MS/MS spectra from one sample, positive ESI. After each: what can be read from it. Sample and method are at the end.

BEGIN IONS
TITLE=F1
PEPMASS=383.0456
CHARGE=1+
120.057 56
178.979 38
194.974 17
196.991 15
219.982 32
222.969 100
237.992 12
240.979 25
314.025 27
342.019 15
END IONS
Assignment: No confident match or formula. RT = 471 s

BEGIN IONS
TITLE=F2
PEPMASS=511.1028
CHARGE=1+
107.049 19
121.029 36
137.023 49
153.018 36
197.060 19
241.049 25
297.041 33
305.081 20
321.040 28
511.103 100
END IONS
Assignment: Composition C29H19O9+; not identified further. Confidence 0.95. RT = 477 s.
Annotated peaks: m/z 107.049 C7H7O+; m/z 121.029 C7H5O2+; m/z 137.023 C7H5O3+; m/z 153.018 C7H5O4+; m/z 197.060 C13H9O2+; m/z 241.049 C14H9O4+; m/z 297.041 C16H9O6+; m/z 305.081 C19H13O4+; m/z 511.103 precursor

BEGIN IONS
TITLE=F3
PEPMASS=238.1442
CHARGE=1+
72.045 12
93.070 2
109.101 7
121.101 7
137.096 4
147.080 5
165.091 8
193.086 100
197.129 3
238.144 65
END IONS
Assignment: C13H20NO3+; most likely C13H19NO3 as [M+H]+. No structure assigned. Confidence 0.91. RT = 479 s.
Candidates for C13H19NO3 [M+H]+, with the chance of each: 0.11 CC1=C(C(=O)N(C)C)C2(CCCCC2)OC1=O; 0.89 something else
Annotated peaks: m/z 72.045 C3H6NO+ (loss of C10H14O2); m/z 109.101 C8H13+ (loss of C5H7NO3); m/z 121.101 C9H13+ (loss of C4H7NO3); m/z 137.096 C9H13O+ (loss of C4H7NO2); m/z 147.080 C10H11O+ (loss of C3H9NO2); m/z 165.091 C10H13O2+ (loss of C3H7NO); m/z 193.086 C11H13O3+ (loss of C2H7N); m/z 238.144 precursor

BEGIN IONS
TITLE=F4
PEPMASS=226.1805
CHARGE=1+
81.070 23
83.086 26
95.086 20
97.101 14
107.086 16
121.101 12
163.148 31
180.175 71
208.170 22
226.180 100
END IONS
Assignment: Composition C13H24NO2+; not identified further. Confidence 1.00. RT = 482 s.
Annotated peaks: m/z 81.070 C6H9+ (loss of C7H15NO2); m/z 83.086 C6H11+ (loss of C7H13NO2); m/z 95.086 C7H11+ (loss of C6H13NO2); m/z 97.101 C7H13+ (loss of C6H11NO2); m/z 107.086 C8H11+ (loss of C5H13NO2); m/z 121.101 C9H13+ (loss of C4H11NO2); m/z 163.148 C12H19+ (loss of CH5NO2); m/z 180.175 C12H22N+ (loss of CH2O2); m/z 208.170 C13H22NO+ (loss of H2O); m/z 226.180 precursor

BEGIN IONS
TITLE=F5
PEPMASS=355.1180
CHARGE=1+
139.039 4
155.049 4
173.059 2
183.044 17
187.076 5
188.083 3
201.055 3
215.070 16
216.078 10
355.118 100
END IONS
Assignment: C20H19O6+; most likely C20H18O6 as [M+H]+. No structure assigned. Confidence 0.94. RT = 485 s.
Annotated peaks: m/z 139.039 C7H7O3+; m/z 155.049 C11H7O+; m/z 173.059 C11H9O2+ (loss of C9H10O4); m/z 183.044 C12H7O2+ (loss of C8H12O4); m/z 187.076 C12H11O2+ (loss of C8H8O4); m/z 188.083 C12H12O2+•; m/z 201.055 C12H9O3+ (loss of C8H10O3); m/z 215.070 C13H11O3+ (loss of C7H8O3); m/z 216.078 C13H12O3+•; m/z 355.118 precursor

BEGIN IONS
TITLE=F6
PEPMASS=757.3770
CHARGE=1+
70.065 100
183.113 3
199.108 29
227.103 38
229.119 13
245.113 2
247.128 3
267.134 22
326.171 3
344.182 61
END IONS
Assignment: Unassigned. RT = 485 s

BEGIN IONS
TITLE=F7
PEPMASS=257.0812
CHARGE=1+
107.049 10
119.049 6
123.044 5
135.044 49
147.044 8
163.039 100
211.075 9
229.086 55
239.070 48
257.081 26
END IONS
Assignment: C15H13O4+; most likely C15H12O4 as [M+H]+. No structure assigned. Confidence 0.81. RT = 489 s.
Candidates for C15H12O4 [M+H]+, with the chance of each: 0.07 5-hydroxy-3-(4-hydroxyphenyl)-2,3-dihydrochromen-4-one, O=C1c2c(O)cccc2OCC1c1ccc(O)cc1; 0.05 2-Dehydro-O-desmethylangolensin, C=C(C(=O)c1ccc(O)cc1O)c1ccc(O)cc1; 0.88 something else
Annotated peaks: m/z 107.049 C7H7O+ (loss of C8H6O3); m/z 119.049 C8H7O+ (loss of C7H6O3); m/z 123.044 C7H7O2+ (loss of C8H6O2); m/z 135.044 C8H7O2+ (loss of C7H6O2); m/z 147.044 C9H7O2+ (loss of C6H6O2); m/z 163.039 C9H7O3+ (loss of C6H6O); m/z 211.075 C14H11O2+ (loss of CH2O2); m/z 229.086 C14H13O3+ (loss of CO); m/z 239.070 C15H11O3+ (loss of H2O); m/z 257.081 precursor

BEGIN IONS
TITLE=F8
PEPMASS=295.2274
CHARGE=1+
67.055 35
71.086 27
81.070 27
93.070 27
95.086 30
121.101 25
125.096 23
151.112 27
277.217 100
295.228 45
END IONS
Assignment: Composition C18H31O3+; not identified further. Confidence 1.00. RT = 491 s.
Annotated peaks: m/z 67.055 C5H7+; m/z 71.086 C5H11+; m/z 81.070 C6H9+; m/z 93.070 C7H9+; m/z 95.086 C7H11+; m/z 121.101 C9H13+ (loss of C9H18O3); m/z 125.096 C8H13O+ (loss of C10H18O2); m/z 151.112 C10H15O+ (loss of C8H16O2); m/z 277.217 C18H29O2+ (loss of H2O); m/z 295.228 precursor

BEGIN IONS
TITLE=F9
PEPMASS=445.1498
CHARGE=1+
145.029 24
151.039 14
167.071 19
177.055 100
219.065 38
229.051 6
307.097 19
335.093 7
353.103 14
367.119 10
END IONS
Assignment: C23H25O9+; most likely C23H24O9 as [M+H]+. No structure assigned. Confidence 0.92. RT = 494 s.
Candidates for C23H24O9 [M+H]+, with the chance of each: 0.09 COC(=O)C=Cc1ccc(OC(CO)C(=O)c2ccc(OC(C)=O)c(OC)c2)c(OC)c1; 0.04 COc1cc(C=CC(=O)C(O)C(O)C(O)C(=O)C=Cc2ccc(O)c(OC)c2)ccc1O; 0.04 COc1cc(C=CC(=O)C(O)(C(=O)C=Cc2ccc(O)c(OC)c2)C(O)CO)ccc1O (in silico); 0.04 Diferuloyl glycerol, COc1cc(C=CC(=O)OCC(O)COC(=O)C=Cc2ccc(O)c(OC)c2)ccc1O; 0.79 something else
Annotated peaks: m/z 145.029 C9H5O2+; m/z 151.039 C8H7O3+; m/z 167.071 C9H11O3+; m/z 177.055 C10H9O3+; m/z 219.065 C12H11O4+; m/z 307.097 C19H15O4+ (loss of C4H10O5); m/z 335.093 C20H15O5+ (loss of C3H10O4); m/z 353.103 C20H17O6+ (loss of C3H8O3); m/z 367.119 C21H19O6+ (loss of C2H6O3)

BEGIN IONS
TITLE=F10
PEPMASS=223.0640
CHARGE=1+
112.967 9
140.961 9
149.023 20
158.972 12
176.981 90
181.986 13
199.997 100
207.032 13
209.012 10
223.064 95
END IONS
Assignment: Not annotated. RT = 504 s

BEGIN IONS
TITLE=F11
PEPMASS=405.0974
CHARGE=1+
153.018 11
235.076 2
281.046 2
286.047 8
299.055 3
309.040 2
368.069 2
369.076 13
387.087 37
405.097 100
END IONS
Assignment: Ion formula probably C23H17O7+. Confidence 0.75. RT = 512 s.
Annotated peaks: m/z 153.018 C7H5O4+; m/z 235.076 C16H11O2+ (loss of C7H6O5); m/z 286.047 C15H10O6+•; m/z 299.055 C16H11O6+ (loss of C7H6O); m/z 309.040 C17H9O6+ (loss of C6H8O); m/z 369.076 C23H13O5+ (loss of 2 H2O); m/z 387.087 C23H15O6+ (loss of H2O); m/z 405.097 precursor

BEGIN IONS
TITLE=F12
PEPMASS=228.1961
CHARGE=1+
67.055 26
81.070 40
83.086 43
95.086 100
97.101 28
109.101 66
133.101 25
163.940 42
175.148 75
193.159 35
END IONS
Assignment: Composition C13H26NO2+; not identified further. Confidence 1.00. RT = 521 s.
Annotated peaks: m/z 67.055 C5H7+ (loss of C8H19NO2); m/z 81.070 C6H9+ (loss of C7H17NO2); m/z 83.086 C6H11+ (loss of C7H15NO2); m/z 95.086 C7H11+ (loss of C6H15NO2); m/z 97.101 C7H13+ (loss of C6H13NO2); m/z 109.101 C8H13+ (loss of C5H13NO2); m/z 133.101 C10H13+ (loss of C3H13NO2); m/z 175.148 C13H19+ (loss of 2 H2O + NH3); m/z 193.159 C13H21O+ (loss of H2O + NH3)

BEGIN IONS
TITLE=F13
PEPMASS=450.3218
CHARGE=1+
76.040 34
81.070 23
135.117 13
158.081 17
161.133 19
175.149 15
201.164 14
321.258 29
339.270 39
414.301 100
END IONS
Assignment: [M+H]+, C26H43NO5, CC(CCC(=O)NCC(=O)O)C1CCC2C3C(O)CC4CC(O)CCC4(C)C3CCC12C, Glycoursodeoxycholic acid [level 2] Could also be glycodeoxycholic acid (CC(CCC(=O)NCC(=O)O)C1CCC2C3CCC4CC(O)CCC4(C)C3CC(O)C12C). RT = 522 s.
Annotated peaks: m/z 76.040 C2H6NO2+; m/z 81.070 C6H9+; m/z 135.117 C10H15+; m/z 158.081 C7H12NO3+; m/z 161.133 C12H17+; m/z 175.149 C13H19+; m/z 201.164 C15H21+; m/z 321.258 C24H33+ (loss of C2H11NO5); m/z 339.270 C24H35O+ (loss of C2H9NO4); m/z 414.301 C26H40NO3+ (loss of 2 H2O)

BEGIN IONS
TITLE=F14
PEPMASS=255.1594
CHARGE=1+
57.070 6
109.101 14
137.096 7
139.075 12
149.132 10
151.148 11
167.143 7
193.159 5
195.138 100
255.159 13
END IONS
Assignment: Composition C14H23O4+; not identified further. Confidence 0.99. RT = 529 s.
Annotated peaks: m/z 57.070 C4H9+ (loss of C10H14O4); m/z 109.101 C8H13+ (loss of C6H10O4); m/z 137.096 C9H13O+ (loss of C5H10O3); m/z 139.075 C8H11O2+ (loss of C6H12O2); m/z 149.132 C11H17+ (loss of C3H6O4); m/z 151.148 C11H19+ (loss of C3H4O4); m/z 167.143 C11H19O+ (loss of C3H4O3); m/z 193.159 C13H21O+ (loss of CH2O3); m/z 195.138 C12H19O2+ (loss of C2H4O2); m/z 255.159 precursor

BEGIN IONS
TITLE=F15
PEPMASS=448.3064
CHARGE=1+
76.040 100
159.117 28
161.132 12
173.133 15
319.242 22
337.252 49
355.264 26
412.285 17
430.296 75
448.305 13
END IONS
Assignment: C26H42NO5+; most likely C26H41NO5 as [M+H]+. No structure assigned. Class: Steroids and steroid derivatives. Confidence 0.98. RT = 531 s.
Candidates for C26H41NO5 [M+H]+, with the chance of each: 0.18 7-oxo-glycolithocholate, CC(CCC(=O)NCC(=O)O)C1CCC2C3C(=O)CC4CC(O)CCC4(C)C3CCC12C; 0.03 CC(CCC(=O)NCC(=O)O)C1CCC2C3CC(=O)C4CC(O)CCC4(C)C3CCC12C (in silico); 0.79 something else
Annotated peaks: m/z 76.040 C2H6NO2+; m/z 159.117 C12H15+; m/z 161.132 C12H17+; m/z 173.133 C13H17+; m/z 319.242 C24H31+ (loss of C2H11NO5); m/z 337.252 C24H33O+ (loss of C2H9NO4); m/z 355.264 C24H35O2+ (loss of C2H7NO3); m/z 412.285 C26H38NO3+ (loss of 2 H2O); m/z 430.296 C26H40NO4+ (loss of H2O); m/z 448.305 precursor

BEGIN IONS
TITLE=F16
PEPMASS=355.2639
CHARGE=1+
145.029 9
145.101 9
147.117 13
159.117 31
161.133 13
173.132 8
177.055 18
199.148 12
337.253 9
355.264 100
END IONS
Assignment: Composition C24H35O2+; not identified further. Confidence 1.00. RT = 552 s.
Annotated peaks: m/z 145.029 C9H5O2+; m/z 145.101 C11H13+; m/z 147.117 C11H15+; m/z 159.117 C12H15+ (loss of C12H20O2); m/z 161.133 C12H17+ (loss of C12H18O2); m/z 173.132 C13H17+ (loss of C11H18O2); m/z 199.148 C15H19+ (loss of C9H16O2); m/z 337.253 C24H33O+ (loss of H2O); m/z 355.264 precursor

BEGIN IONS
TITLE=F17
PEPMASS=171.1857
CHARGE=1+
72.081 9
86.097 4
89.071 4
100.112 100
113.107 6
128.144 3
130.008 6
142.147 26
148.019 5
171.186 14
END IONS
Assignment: C10H23N2+; most likely C10H22N2 as [M+H]+. No structure assigned. Confidence 0.87. RT = 562 s.
Candidates for C10H22N2 [M+H]+, with the chance of each: 0.17 N,N,N',N'-tetraethylethene-1,2-diamine, CCN(C=CN(CC)CC)CC; 0.83 something else
Annotated peaks: m/z 72.081 C4H10N+ (loss of C6H13N); m/z 86.097 C5H12N+ (loss of C5H11N); m/z 100.112 C6H14N+ (loss of C4H9N); m/z 113.107 C6H13N2+ (loss of C4H10); m/z 171.186 precursor

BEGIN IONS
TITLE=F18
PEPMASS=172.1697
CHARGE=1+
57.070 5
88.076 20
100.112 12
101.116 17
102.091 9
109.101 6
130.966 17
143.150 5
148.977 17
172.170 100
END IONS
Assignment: C10H22NO+; most likely C10H21NO as [M+H]+. No structure assigned. Confidence 0.90. RT = 566 s.
Candidates for C10H21NO [M+H]+, with the chance of each: 0.12 Decanamide, CCCCCCCCCC(N)=O; 0.07 N,N-Dimethyloctanamide, CCCCCCCC(=O)N(C)C; 0.81 something else
Annotated peaks: m/z 57.070 C4H9+ (loss of C6H13NO); m/z 88.076 C4H10NO+ (loss of C6H12); m/z 100.112 C6H14N+ (loss of C4H8O); m/z 102.091 C5H12NO+ (loss of C5H10); m/z 109.101 C8H13+ (loss of C2H9NO); m/z 172.170 precursor

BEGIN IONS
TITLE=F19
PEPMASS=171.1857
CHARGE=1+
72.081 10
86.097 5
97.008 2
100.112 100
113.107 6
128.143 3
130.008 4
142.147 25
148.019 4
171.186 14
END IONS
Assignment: C10H23N2+; most likely C10H22N2 as [M+H]+. No structure assigned. Confidence 0.87. RT = 598 s.
Candidates for C10H22N2 [M+H]+, with the chance of each: 0.17 N,N,N',N'-tetraethylethene-1,2-diamine, CCN(C=CN(CC)CC)CC; 0.83 something else
Annotated peaks: m/z 72.081 C4H10N+ (loss of C6H13N); m/z 86.097 C5H12N+ (loss of C5H11N); m/z 100.112 C6H14N+ (loss of C4H9N); m/z 113.107 C6H13N2+ (loss of C4H10); m/z 171.186 precursor

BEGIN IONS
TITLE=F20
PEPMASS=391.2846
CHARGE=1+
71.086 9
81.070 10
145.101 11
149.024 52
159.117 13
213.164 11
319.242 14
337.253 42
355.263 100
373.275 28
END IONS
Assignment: Composition C24H39O4+; not identified further. Confidence 1.00. RT = 609 s.
Annotated peaks: m/z 71.086 C5H11+; m/z 81.070 C6H9+; m/z 145.101 C11H13+; m/z 149.024 C8H5O3+; m/z 159.117 C12H15+; m/z 213.164 C16H21+ (loss of C8H18O4); m/z 319.242 C24H31+ (loss of H8O4); m/z 337.253 C24H33O+ (loss of 3 H2O); m/z 355.263 C24H35O2+ (loss of 2 H2O); m/z 373.275 C24H37O3+ (loss of H2O)

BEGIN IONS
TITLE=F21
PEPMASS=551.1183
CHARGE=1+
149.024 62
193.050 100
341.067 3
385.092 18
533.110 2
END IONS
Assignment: Composition C28H23O12+; not identified further. Confidence 0.99. RT = 621 s.
Annotated peaks: m/z 149.024 C8H5O3+; m/z 193.050 C10H9O4+; m/z 385.092 C20H17O8+ (loss of C8H6O4)

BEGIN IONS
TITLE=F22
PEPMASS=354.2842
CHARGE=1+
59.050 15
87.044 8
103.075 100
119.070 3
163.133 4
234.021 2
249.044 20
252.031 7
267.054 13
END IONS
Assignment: C17H40NO6+; most likely C17H36O6 as [M+NH4]+. No structure assigned. Confidence 0.91. RT = 622 s.
Candidates for C17H36O6 [M+NH4]+, with the chance of each: 0.42 CCCCOCCOCCOCOCCOCCOCCCC; 0.58 something else
Annotated peaks: m/z 59.050 C3H7O+; m/z 87.044 C4H7O2+; m/z 103.075 C5H11O2+

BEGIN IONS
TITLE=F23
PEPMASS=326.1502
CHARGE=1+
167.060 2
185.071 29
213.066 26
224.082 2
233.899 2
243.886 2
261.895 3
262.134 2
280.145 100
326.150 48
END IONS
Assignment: C18H20N3O3+; most likely C18H19N3O3 as [M+H]+. No structure assigned. Confidence 1.00. RT = 633 s.
Candidates for C18H19N3O3 [M+H]+, with the chance of each: 0.05 CCC(C)C(NC(=O)c1cc2c(cn1)[nH]c1ccccc12)C(=O)O; 0.04 CC(C)CC(NC(=O)c1nccc2c1[nH]c1ccccc12)C(=O)O (in silico); 0.03 CC(C)CC(NC(=O)c1cc2c(cn1)[nH]c1ccccc12)C(=O)O; 0.88 something else
Annotated peaks: m/z 185.071 C11H9N2O+ (loss of C7H11NO2); m/z 213.066 C12H9N2O2+ (loss of C6H11NO); m/z 280.145 C17H18N3O+ (loss of CH2O2); m/z 326.150 precursor

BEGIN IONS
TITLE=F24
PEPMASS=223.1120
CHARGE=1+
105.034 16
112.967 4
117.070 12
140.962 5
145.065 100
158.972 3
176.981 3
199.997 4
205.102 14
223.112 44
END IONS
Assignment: C16H15O+; most likely C16H14O as [M+H]+. No structure assigned. Confidence 0.97. RT = 638 s.
Candidates for C16H14O [M+H]+, with the chance of each: 0.09 4-phenyl-3,4-dihydro-2H-naphthalen-1-one, O=C1CCC(c2ccccc2)c2ccccc21; 0.07 Dypnone, CC(=CC(=O)c1ccccc1)c1ccccc1; 0.84 something else
Annotated peaks: m/z 105.034 C7H5O+ (loss of C9H10); m/z 117.070 C9H9+ (loss of C7H6O); m/z 145.065 C10H9O+ (loss of C6H6); m/z 205.102 C16H13+ (loss of H2O); m/z 223.112 precursor

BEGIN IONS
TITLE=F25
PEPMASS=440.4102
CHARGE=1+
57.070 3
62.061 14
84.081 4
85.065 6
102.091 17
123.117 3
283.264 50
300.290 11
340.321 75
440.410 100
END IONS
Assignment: C27H54NO3+; most likely C27H53NO3 as [M+H]+. No structure assigned. Confidence 0.98. RT = 639 s.
Candidates for C27H53NO3 [M+H]+, with the chance of each: 0.20 CCCCCCCCCCCCCCCC(=O)OCCN1C(C)(C)CC(O)CC1(C)C (in silico); 0.80 something else
Annotated peaks: m/z 57.070 C4H9+; m/z 62.061 C2H8NO+; m/z 84.081 C5H10N+; m/z 85.065 C5H9O+; m/z 102.091 C5H12NO+; m/z 123.117 C9H15+; m/z 283.264 C18H35O2+ (loss of C9H19NO); m/z 300.290 C18H38NO2+ (loss of C9H16O); m/z 340.321 C21H42NO2+ (loss of C6H12O); m/z 440.410 precursor

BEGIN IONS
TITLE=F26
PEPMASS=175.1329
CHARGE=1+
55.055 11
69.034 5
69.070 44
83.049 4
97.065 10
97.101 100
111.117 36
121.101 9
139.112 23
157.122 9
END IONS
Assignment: C9H19O3+; most likely C9H18O3 as [M+H]+. No structure assigned. Confidence 0.99. RT = 644 s.
Candidates for C9H18O3 [M+H]+, with the chance of each: 0.06 Nonanoic acid, 3-hydroxy-, (S)-, CCCCCCC(O)CC(=O)O; 0.05 3-hydroxy-4-methyloctanoic acid, CCCCC(C)C(O)CC(=O)O; 0.89 something else
Annotated peaks: m/z 55.055 C4H7+ (loss of C5H12O3); m/z 69.034 C4H5O+ (loss of C5H14O2); m/z 69.070 C5H9+ (loss of C4H10O3); m/z 97.065 C6H9O+ (loss of C3H10O2); m/z 97.101 C7H13+ (loss of C2H6O3); m/z 111.117 C8H15+ (loss of CH2O2 + H2O); m/z 121.101 C9H13+ (loss of 3 H2O); m/z 139.112 C9H15O+ (loss of 2 H2O); m/z 157.122 C9H17O2+ (loss of H2O)

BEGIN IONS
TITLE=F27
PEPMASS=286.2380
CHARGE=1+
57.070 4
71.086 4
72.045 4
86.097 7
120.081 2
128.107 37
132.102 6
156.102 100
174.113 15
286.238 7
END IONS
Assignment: C16H32NO3+; most likely C16H31NO3 as [M+H]+. No structure assigned. Confidence 0.98. RT = 651 s.
Candidates for C16H31NO3 [M+H]+, with the chance of each: 0.40 Leu-C10:0, CCCCCCCCCC(=O)NC(CC(C)C)C(=O)O; 0.60 something else
Annotated peaks: m/z 57.070 C4H9+; m/z 86.097 C5H12N+; m/z 128.107 C7H14NO+ (loss of C9H18O2); m/z 132.102 C6H14NO2+ (loss of C10H18O); m/z 156.102 C8H14NO2+ (loss of C8H18O); m/z 174.113 C8H16NO3+ (loss of C8H16); m/z 286.238 precursor

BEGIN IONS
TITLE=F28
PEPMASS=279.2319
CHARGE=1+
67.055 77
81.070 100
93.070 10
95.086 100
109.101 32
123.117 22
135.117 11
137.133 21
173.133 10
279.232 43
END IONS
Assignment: Composition C18H31O2+; not identified further. Confidence 1.00. RT = 662 s.
Annotated peaks: m/z 67.055 C5H7+; m/z 81.070 C6H9+ (loss of C12H22O2); m/z 93.070 C7H9+ (loss of C11H22O2); m/z 95.086 C7H11+ (loss of C11H20O2); m/z 109.101 C8H13+ (loss of C10H18O2); m/z 123.117 C9H15+ (loss of C9H16O2); m/z 135.117 C10H15+ (loss of C8H16O2); m/z 137.133 C10H17+ (loss of C8H14O2); m/z 279.232 precursor

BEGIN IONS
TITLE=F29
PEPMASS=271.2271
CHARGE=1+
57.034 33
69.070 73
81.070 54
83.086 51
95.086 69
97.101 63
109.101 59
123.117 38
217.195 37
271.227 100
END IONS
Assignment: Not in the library, but it fragments like FA 16:1 offset by +15.9949 = +O. Ion C16H31O3+, neutral C16H30O3. Probably an extra oxygen (hydroxylated or oxidized form); the site is not known. Treat the relationship as a lead only. RT = 664 s.
Annotated peaks: m/z 57.034 C3H5O+; m/z 69.070 C5H9+; m/z 81.070 C6H9+ (loss of C10H22O3); m/z 83.086 C6H11+ (loss of C10H20O3); m/z 95.086 C7H11+ (loss of C9H20O3); m/z 97.101 C7H13+ (loss of C9H18O3); m/z 109.101 C8H13+ (loss of C8H18O3); m/z 123.117 C9H15+ (loss of C7H16O3); m/z 271.227 precursor

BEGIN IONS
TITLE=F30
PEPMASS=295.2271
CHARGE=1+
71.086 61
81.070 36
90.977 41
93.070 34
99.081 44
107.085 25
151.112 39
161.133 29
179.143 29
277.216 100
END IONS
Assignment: Composition C18H31O3+; not identified further. Confidence 1.00. RT = 672 s.
Annotated peaks: m/z 71.086 C5H11+; m/z 81.070 C6H9+; m/z 93.070 C7H9+; m/z 99.081 C6H11O+ (loss of C12H20O2); m/z 107.085 C8H11+ (loss of C10H20O3); m/z 151.112 C10H15O+ (loss of C8H16O2); m/z 161.133 C12H17+ (loss of C6H14O3); m/z 179.143 C12H19O+ (loss of C6H12O2); m/z 277.216 C18H29O2+ (loss of H2O)

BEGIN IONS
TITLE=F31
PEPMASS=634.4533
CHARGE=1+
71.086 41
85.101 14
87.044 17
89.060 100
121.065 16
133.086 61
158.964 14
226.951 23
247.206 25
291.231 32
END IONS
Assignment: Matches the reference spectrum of Nonoxynol-9. Formula C33H60O10, ion [M+NH4]+, structure CCCCCCCCCc1ccc(OCCOCCOCCOCCOCCOCCOCCOCCOCCO)cc1. RT = 680 s.
Annotated peaks: m/z 71.086 C5H11+ (piece *CCCCC); m/z 85.101 C6H13+ (piece *CCCCCC); m/z 87.044 C4H7O2+; m/z 89.060 C4H9O2+ (piece *CCOCCO); m/z 121.065 C8H9O+; m/z 133.086 C6H13O3+ (piece *CCOCCOCCO); m/z 247.206 C17H27O+ (piece *CCOc1ccc(CCCCCCCCC)cc1); m/z 291.231 C19H31O2+ (piece *CCOCCOc1ccc(CCCCCCCCC)cc1)

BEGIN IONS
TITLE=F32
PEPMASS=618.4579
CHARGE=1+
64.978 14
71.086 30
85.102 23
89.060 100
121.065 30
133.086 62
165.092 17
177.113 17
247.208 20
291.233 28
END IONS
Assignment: C33H64NO9+; most likely C33H60O9 as [M+NH4]+. No structure assigned. Confidence 0.96. RT = 681 s.
Annotated peaks: m/z 71.086 C5H11+; m/z 85.102 C6H13+; m/z 121.065 C8H9O+; m/z 165.092 C10H13O2+; m/z 291.233 C19H31O2+

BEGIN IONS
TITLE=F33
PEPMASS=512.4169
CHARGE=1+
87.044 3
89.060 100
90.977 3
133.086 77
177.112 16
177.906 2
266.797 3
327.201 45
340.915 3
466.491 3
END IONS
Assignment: C26H58NO8+; most likely C26H54O8 as [M+NH4]+. No structure assigned. Confidence 0.96. RT = 686 s.
Candidates for C26H54O8 [M+NH4]+, with the chance of each: 0.30 Dodecylheptaglycol, CCCCCCCCCCCCOCCOCCOCCOCCOCCOCCOCCO; 0.05 CCCCCCCCCCC(C)OCCOCCOCCOCCOCCOCCOCCO (in silico); 0.65 something else
Annotated peaks: m/z 89.060 C4H9O2+; m/z 133.086 C6H13O3+; m/z 177.112 C8H17O4+; m/z 327.201 C14H31O8+ (loss of C12H27N)

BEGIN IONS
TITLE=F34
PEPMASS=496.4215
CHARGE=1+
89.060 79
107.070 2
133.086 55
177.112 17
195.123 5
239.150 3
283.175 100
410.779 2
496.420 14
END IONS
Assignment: C26H58NO7+; most likely C26H54O7 as [M+NH4]+. No structure assigned. Confidence 0.92. RT = 686 s.
Candidates for C26H54O7 [M+NH4]+, with the chance of each: 0.30 3,6,9,12,15,18-Hexaoxadotriacontan-1-ol, CCCCCCCCCCCCCCOCCOCCOCCOCCOCCOCCO; 0.07 CCCCCCCCCCCCC(C)OCCOCCOCCOCCOCCOCCO (in silico); 0.63 something else
Annotated peaks: m/z 195.123 C8H19O5+; m/z 283.175 C12H27O7+; m/z 496.420 precursor

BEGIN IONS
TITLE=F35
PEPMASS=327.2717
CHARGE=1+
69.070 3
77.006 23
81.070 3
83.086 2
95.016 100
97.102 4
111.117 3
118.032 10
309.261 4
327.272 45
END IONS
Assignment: Not annotated. RT = 692 s

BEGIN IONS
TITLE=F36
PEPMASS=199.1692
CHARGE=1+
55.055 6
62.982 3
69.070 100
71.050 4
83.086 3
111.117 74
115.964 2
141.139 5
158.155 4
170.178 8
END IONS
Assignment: Composition C12H23O2+; not identified further. Confidence 1.00. RT = 693 s.
Candidates for C12H24O3 [M+H-H2O]+, with the chance of each: 0.16 CC(C)C(=O)OCC(C)(C)C(O)C(C)C; 0.84 something else
Annotated peaks: m/z 55.055 C4H7+ (loss of C8H16O2); m/z 69.070 C5H9+ (loss of C7H14O2); m/z 111.117 C8H15+ (loss of C4H8O2)

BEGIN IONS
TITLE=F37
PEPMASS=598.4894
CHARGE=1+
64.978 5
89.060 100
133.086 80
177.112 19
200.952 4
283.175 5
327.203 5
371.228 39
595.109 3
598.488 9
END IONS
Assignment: C31H68NO9+; most likely C31H64O9 as [M+NH4]+. No structure assigned. Confidence 0.93. RT = 698 s.
Candidates for C31H64O9 [M+NH4]+, with the chance of each: 0.26 CCCCCCCCCCCCCCCOCCOCCOCCOCCOCCOCCOCCOCCO; 0.05 CCCCCCCCCCCCCC(C)OCCOCCOCCOCCOCCOCCOCCOCCO (in silico); 0.04 CC(C)CCCC(C)CCCC(C)CCOCCOCCOCCOCCOCCOCCOCCOCCO; 0.65 something else
Annotated peaks: m/z 283.175 C12H27O7+; m/z 327.203 C14H31O8+; m/z 371.228 C16H35O9+; m/z 598.488 precursor

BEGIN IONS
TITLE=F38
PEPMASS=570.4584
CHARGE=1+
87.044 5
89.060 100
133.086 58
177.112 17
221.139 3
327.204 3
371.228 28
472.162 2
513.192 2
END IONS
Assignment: C29H64NO9+; most likely C29H60O9 as [M+NH4]+. No structure assigned. Class: Organooxygen compounds. Confidence 0.96. RT = 698 s.
Candidates for C29H60O9 [M+NH4]+, with the chance of each: 0.26 CCCCCCCCCCCC(C)OCCOCCOCCOCCOCCOCCOCCOCCO; 0.14 CCCCCCCCCCCCCOCCOCCOCCOCCOCCOCCOCCOCCO; 0.04 CCCCCCCCCCC(CC)OCCOCCOCCOCCOCCOCCOCCOCCO (in silico); 0.03 CCCCCCC(CCCCCC)OCCOCCOCCOCCOCCOCCOCCOCCO (in silico); 0.53 something else
Annotated peaks: m/z 87.044 C4H7O2+; m/z 89.060 C4H9O2+; m/z 133.086 C6H13O3+; m/z 177.112 C8H17O4+; m/z 371.228 C16H35O9+ (loss of C13H29N)

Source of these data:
Organism or sample type: Flavonifractor plautii
Instrument: Q Exactive
Preparation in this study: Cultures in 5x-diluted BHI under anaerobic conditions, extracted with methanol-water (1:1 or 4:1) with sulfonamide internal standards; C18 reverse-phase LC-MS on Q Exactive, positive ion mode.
This injection: time: 120 h; extract: methanol-water (1:1); medium: diluted BHI (5x) with added chemical compounds; method: C18 reverse phase, positive mode, Q Exactive; setting: anaerobic culture
Dataset: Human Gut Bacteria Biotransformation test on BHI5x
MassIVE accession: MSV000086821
